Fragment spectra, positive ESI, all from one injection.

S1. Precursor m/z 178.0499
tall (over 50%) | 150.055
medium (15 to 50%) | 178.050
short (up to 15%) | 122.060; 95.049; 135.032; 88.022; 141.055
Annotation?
Composition C9H8NO3+; not identified further. Estimated probability 1.00. RT 24 s.
Peak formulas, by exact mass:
95.049: C6H7O+ (C3HNO2 lost)
122.060: C7H8NO+ (C2O2 lost)
150.055: C8H8NO2+ (CO lost)
178.050: C9H8NO3+ (precursor)

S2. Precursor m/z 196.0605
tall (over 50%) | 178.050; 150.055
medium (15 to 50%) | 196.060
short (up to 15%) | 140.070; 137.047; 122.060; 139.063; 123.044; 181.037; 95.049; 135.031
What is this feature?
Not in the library, but it fragments like DIBOA (O=C1C(O)Oc2ccccc2N1O) offset by +14.0157 = +CH2. 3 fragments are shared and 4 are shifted. Formula C9H9NO4, [M+H]+. Most simply one more CH2 (methylated form or homolog), position undetermined. The formula is firmer than the structure. RT 25 s.
Peak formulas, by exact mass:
95.049: C6H7O+ (C3H3NO3 lost)
122.060: C7H8NO+ (C2H2O3 lost)
123.044: C7H7O2+ (C2H3NO2 lost)
137.047: C7H7NO2+•
150.055: C8H8NO2+ (CH2O2 lost)
178.050: C9H8NO3+ (H2O lost)
196.060: C9H10NO4+ (precursor)

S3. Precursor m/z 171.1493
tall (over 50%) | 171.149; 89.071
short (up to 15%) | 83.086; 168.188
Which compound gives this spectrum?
C9H19N2O+; most likely C9H18N2O as [M+H]+. No structure assigned. Estimated probability 0.92. RT 25 s.
Peak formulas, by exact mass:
83.086: C6H11+ (C3H8N2O lost)
89.071: C3H9N2O+ (C6H10 lost)
171.149: C9H19N2O+ (precursor)

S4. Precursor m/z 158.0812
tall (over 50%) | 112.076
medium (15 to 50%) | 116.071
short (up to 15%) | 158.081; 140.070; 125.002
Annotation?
Composition C7H12NO3+; not identified further. Class: Carboxylic acids and derivatives. Estimated probability 1.00. RT 35 s.
Peak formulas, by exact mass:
112.076: C6H10NO+ (CH2O2 lost)
116.071: C5H10NO2+ (C2H2O lost)
140.070: C7H10NO2+ (H2O lost)
158.081: C7H12NO3+ (precursor)

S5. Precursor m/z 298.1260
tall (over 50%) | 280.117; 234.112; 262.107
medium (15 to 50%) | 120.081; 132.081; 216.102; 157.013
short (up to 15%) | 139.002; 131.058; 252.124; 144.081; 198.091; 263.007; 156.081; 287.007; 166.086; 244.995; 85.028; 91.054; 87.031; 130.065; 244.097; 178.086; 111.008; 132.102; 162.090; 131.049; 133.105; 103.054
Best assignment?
C14H20NO6+; most likely C14H19NO6 as [M+H]+. No structure assigned. Class: Carboxylic acids and derivatives. Estimated probability 0.97. RT 40 s.
Structure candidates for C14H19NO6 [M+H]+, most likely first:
O=C(O)C(Cc1ccccc1)NCC1(O)OCC(O)C1O, p=0.24
O=C(O)C(Cc1ccccc1)NCC(=O)C(O)C(O)CO, p=0.19
something else, p=0.57
Peak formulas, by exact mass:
85.028: C4H5O2+
91.054: C7H7+
111.008: C5H3O3+ (C9H17NO3 lost)
120.081: C8H10N+ (C6H10O6 lost)
130.065: C9H8N+ (C5H12O6 lost)
132.081: C9H10N+ (C5H10O6 lost)
144.081: C10H10N+ (C4H10O6 lost)
156.081: C11H10N+ (C3H10O6 lost)
157.013: C6H5O5+ (C8H15NO lost)
166.086: C9H12NO2+ (C5H8O4 lost)
178.086: C10H12NO2+ (C4H8O4 lost)
198.091: C13H12NO+ (CH8O5 lost)
216.102: C13H14NO2+ (CH6O4 lost)
234.112: C13H16NO3+ (CH2O2 + H2O lost)
244.097: C14H14NO3+ (3 H2O lost)
252.124: C13H18NO4+ (CH2O2 lost)
262.107: C14H16NO4+ (2 H2O lost)
280.117: C14H18NO5+ (H2O lost)

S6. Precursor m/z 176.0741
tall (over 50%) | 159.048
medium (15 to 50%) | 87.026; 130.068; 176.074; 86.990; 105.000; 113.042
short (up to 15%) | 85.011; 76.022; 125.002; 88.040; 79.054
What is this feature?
C7H14NO2S+; most likely C7H13NO2S as [M+H]+. No structure assigned. Class: Carboxylic acids and derivatives. Estimated probability 0.98. RT 46 s.
Structure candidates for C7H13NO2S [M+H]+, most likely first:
2-propyl-1,3-thiazolidine-4-carboxylic acid, CCCC1NC(C(=O)O)CS1, p=0.23
2-propan-2-yl-1,3-thiazolidine-4-carboxylic acid, CC(C)C1NC(C(=O)O)CS1, p=0.07
5,6-dimethylthiomorpholine-3-carboxylic acid, CC1NC(C(=O)O)CSC1C, p=0.05
something else, p=0.65
Peak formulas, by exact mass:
76.022: C2H6NS+ (C5H8O2 lost)
85.011: C4H5S+ (C3H9NO2 lost)
86.990: C3H3OS+ (C4H11NO lost)
87.026: C4H7S+ (C3H7NO2 lost)
105.000: C3H5O2S+ (C4H9N lost)
113.042: C6H9S+ (CH5NO2 lost)
130.068: C6H12NS+ (CH2O2 lost)
159.048: C7H11O2S+ (NH3 lost)
176.074: C7H14NO2S+ (precursor)

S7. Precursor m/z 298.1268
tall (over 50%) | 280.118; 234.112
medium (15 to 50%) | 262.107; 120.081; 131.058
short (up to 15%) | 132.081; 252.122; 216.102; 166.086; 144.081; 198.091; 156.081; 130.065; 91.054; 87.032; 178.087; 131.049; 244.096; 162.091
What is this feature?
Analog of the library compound (O=CC(NC(Cc1ccccc1)C(=O)O)C(O)C(O)C(O)CO); mass difference -30.0106, -CH2O. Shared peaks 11, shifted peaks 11. Likely C14H19NO6, observed as [M+H]+. The formula is firmer than the structure. RT 46 s.
Peak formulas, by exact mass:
91.054: C7H7+
120.081: C8H10N+ (C6H10O6 lost)
130.065: C9H8N+ (C5H12O6 lost)
131.049: C9H7O+ (C5H13NO5 lost)
132.081: C9H10N+ (C5H10O6 lost)
144.081: C10H10N+ (C4H10O6 lost)
156.081: C11H10N+ (C3H10O6 lost)
162.091: C10H12NO+ (C4H8O5 lost)
166.086: C9H12NO2+ (C5H8O4 lost)
178.087: C10H12NO2+ (C4H8O4 lost)
198.091: C13H12NO+ (CH8O5 lost)
216.102: C13H14NO2+ (CH6O4 lost)
234.112: C13H16NO3+ (CH2O2 + H2O lost)
244.096: C14H14NO3+ (3 H2O lost)
252.122: C13H18NO4+ (CH2O2 lost)
262.107: C14H16NO4+ (2 H2O lost)
280.118: C14H18NO5+ (H2O lost)

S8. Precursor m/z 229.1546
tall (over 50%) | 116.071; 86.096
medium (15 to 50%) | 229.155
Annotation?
C11H21N2O3+; most likely C11H20N2O3 as [M+H]+. No structure assigned. Class: Carboxylic acids and derivatives. Estimated probability 0.99. RT 47 s.
Structure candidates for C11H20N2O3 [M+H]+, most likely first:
H-Ile-Pro-OH, CCC(C)C(N)C(=O)N1CCCC1C(=O)O, p=0.29
Leucylproline, CC(C)CC(N)C(=O)N1CCCC1C(=O)O, p=0.17
something else, p=0.54
Peak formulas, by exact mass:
86.096: C5H12N+ (C6H9NO3 lost)
116.071: C5H10NO2+ (C6H11NO lost)
229.155: C11H21N2O3+ (precursor)

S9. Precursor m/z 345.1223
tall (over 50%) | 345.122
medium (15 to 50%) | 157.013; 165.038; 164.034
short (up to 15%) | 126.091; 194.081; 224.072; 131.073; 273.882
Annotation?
Unknown. RT 49 s.

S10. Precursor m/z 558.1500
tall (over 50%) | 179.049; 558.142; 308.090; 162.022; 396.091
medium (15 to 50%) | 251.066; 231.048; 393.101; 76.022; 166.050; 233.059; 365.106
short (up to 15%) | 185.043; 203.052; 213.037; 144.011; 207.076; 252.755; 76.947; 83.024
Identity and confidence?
No annotation. RT 52 s.

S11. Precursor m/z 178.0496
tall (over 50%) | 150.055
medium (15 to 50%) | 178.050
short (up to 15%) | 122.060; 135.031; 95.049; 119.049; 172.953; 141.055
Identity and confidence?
Composition C9H8NO3+; not identified further. May be an in-source fragment. Estimated probability 1.00. RT 52 s.
Peak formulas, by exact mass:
95.049: C6H7O+ (C3HNO2 lost)
119.049: C8H7O+ (CHNO2 lost)
122.060: C7H8NO+ (C2O2 lost)
150.055: C8H8NO2+ (CO lost)
178.050: C9H8NO3+ (precursor)

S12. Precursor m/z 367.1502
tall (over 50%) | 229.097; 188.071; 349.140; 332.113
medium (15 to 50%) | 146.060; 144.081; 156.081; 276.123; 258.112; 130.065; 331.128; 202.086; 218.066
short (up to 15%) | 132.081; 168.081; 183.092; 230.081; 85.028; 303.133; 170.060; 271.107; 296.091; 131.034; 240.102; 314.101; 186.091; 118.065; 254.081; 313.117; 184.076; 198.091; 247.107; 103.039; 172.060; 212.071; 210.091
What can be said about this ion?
[M+H]+ of C17H22N2O7. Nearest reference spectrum 1-beta-D-Glucopyranosyl-L-tryptophan, NC(Cc1cn(C2OC(CO)C(O)C(O)C2O)c2ccccc12)C(=O)O; the fit is partial, so an isomer is as likely. RT 58 s.
Peak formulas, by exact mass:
85.028: C4H5O2+
118.065: C8H8N+
130.065: C9H8N+
132.081: C9H10N+
144.081: C10H10N+
146.060: C9H8NO+
156.081: C11H10N+
168.081: C12H10N+ (C5H13NO7 lost)
170.060: C11H8NO+ (C6H15NO6 lost)
172.060: C7H10NO4+ (C10H13NO3 lost)
183.092: C12H11N2+ (C5H12O7 lost)
184.076: C12H10NO+ (C5H13NO6 lost)
186.091: C12H12NO+ (C5H11NO6 lost)
188.071: C11H10NO2+ (C6H13NO5 lost)
198.091: C13H12NO+ (C4H11NO6 lost)
202.086: C12H12NO2+ (C5H11NO5 lost)
210.091: C14H12NO+ (C3H11NO6 lost)
218.066: C8H12NO6+ (C9H11NO lost)
229.097: C13H13N2O2+ (C4H10O5 lost)
230.081: C13H12NO3+ (C4H11NO4 lost)
240.102: C15H14NO2+ (C2H9NO5 lost)
258.112: C15H16NO3+ (C2H7NO4 lost)
276.123: C15H18NO4+ (C2H5NO3 lost)
303.133: C16H19N2O4+ (CH2O2 + H2O lost)
314.101: C17H16NO5+ (2 H2O + NH3 lost)
332.113: C17H18NO6+ (H2O + NH3 lost)

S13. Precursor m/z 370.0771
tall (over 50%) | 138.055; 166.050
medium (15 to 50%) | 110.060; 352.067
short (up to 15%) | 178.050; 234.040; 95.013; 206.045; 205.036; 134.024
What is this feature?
Composition C15H16NO10+; not identified further. Estimated probability 0.99. RT 61 s.
Peak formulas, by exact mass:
95.013: C5H3O2+
110.060: C6H8NO+
138.055: C7H8NO2+
166.050: C8H8NO3+
178.050: C9H8NO3+ (C6H8O7 lost)
234.040: C11H8NO5+ (C4H8O5 lost)
352.067: C15H14NO9+ (H2O lost)

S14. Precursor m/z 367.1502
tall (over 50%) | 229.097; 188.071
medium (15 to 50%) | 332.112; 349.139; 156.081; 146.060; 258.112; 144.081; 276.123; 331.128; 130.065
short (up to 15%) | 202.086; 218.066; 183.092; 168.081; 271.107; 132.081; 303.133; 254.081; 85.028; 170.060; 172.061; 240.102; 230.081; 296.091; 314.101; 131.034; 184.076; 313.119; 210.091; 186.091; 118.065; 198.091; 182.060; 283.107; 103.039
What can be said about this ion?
Tentative: 1-beta-D-Glucopyranosyl-L-tryptophan (C17H22N2O7, [M+H]+), NC(Cc1cn(C2OC(CO)C(O)C(O)C2O)c2ccccc12)C(=O)O, or a close isomer. RT 63 s.
Peak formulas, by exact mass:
85.028: C4H5O2+
118.065: C8H8N+
130.065: C9H8N+
132.081: C9H10N+
144.081: C10H10N+
146.060: C9H8NO+
156.081: C11H10N+
168.081: C12H10N+ (C5H13NO7 lost)
170.060: C11H8NO+ (C6H15NO6 lost)
172.061: C7H10NO4+ (C10H13NO3 lost)
182.060: C12H8NO+ (C5H15NO6 lost)
183.092: C12H11N2+ (C5H12O7 lost)
184.076: C12H10NO+ (C5H13NO6 lost)
186.091: C12H12NO+ (C5H11NO6 lost)
188.071: C11H10NO2+ (C6H13NO5 lost)
198.091: C13H12NO+ (C4H11NO6 lost)
202.086: C12H12NO2+ (C5H11NO5 lost)
210.091: C14H12NO+ (C3H11NO6 lost)
218.066: C8H12NO6+ (C9H11NO lost)
229.097: C13H13N2O2+ (C4H10O5 lost)
230.081: C13H12NO3+ (C4H11NO4 lost)
240.102: C15H14NO2+ (C2H9NO5 lost)
258.112: C15H16NO3+ (C2H7NO4 lost)
276.123: C15H18NO4+ (C2H5NO3 lost)
303.133: C16H19N2O4+ (CH2O2 + H2O lost)
314.101: C17H16NO5+ (2 H2O + NH3 lost)
332.112: C17H18NO6+ (H2O + NH3 lost)

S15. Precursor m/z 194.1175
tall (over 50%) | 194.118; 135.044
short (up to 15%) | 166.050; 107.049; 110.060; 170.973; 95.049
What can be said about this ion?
Composition C11H16NO2+; not identified further. Estimated probability 0.99. RT 64 s.
Peak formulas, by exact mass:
107.049: C7H7O+ (C4H9NO lost)
110.060: C6H8NO+ (C5H8O lost)
135.044: C8H7O2+ (C3H9N lost)
194.118: C11H16NO2+ (precursor)

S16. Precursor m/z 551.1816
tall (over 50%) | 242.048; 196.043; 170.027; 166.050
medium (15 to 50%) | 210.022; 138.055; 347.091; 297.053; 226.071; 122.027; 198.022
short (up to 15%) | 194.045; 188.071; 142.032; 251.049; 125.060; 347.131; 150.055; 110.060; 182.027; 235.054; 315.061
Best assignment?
No confident match or formula. RT 66 s.

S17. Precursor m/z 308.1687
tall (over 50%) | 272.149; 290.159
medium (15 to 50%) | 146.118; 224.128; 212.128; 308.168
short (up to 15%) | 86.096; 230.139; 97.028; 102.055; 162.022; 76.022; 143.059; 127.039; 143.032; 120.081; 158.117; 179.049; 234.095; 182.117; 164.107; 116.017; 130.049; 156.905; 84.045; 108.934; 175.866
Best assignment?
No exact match. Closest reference: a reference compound, CC(C)CC(NC(C=O)C(O)C(O)C(O)CO)C(=O)O ([M+H]+ 294.1547), shifted by +14.0157 (+CH2). (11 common, 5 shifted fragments) So [M+H]+ of C13H25NO7. The link is tentative. RT 71 s.
Peak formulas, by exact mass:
84.045: C4H6NO+
86.096: C5H12N+
97.028: C5H5O2+
127.039: C6H7O3+ (C7H19NO4 lost)
130.049: C5H8NO3+ (C8H18O4 lost)
146.118: C7H16NO2+ (C6H10O5 lost)
158.117: C8H16NO2+ (C5H10O5 lost)
164.107: C10H14NO+ (C3H12O6 lost)
182.117: C10H16NO2+ (C3H10O5 lost)
212.128: C11H18NO3+ (C2H8O4 lost)
224.128: C12H18NO3+ (CH8O4 lost)
230.139: C11H20NO4+ (C2H6O3 lost)
272.149: C13H22NO5+ (2 H2O lost)
290.159: C13H24NO6+ (H2O lost)
308.168: C13H26NO7+ (precursor)

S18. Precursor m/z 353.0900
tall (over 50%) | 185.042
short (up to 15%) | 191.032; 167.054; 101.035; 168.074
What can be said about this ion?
No annotation. RT 71 s.

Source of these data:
Sample origin: Zea mays, Bacillus subtilis
MS platform: Q-Exactive
Preparation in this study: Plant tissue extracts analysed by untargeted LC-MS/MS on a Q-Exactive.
Material: root
Time: time point T4
Data set: Corn Time Laps II
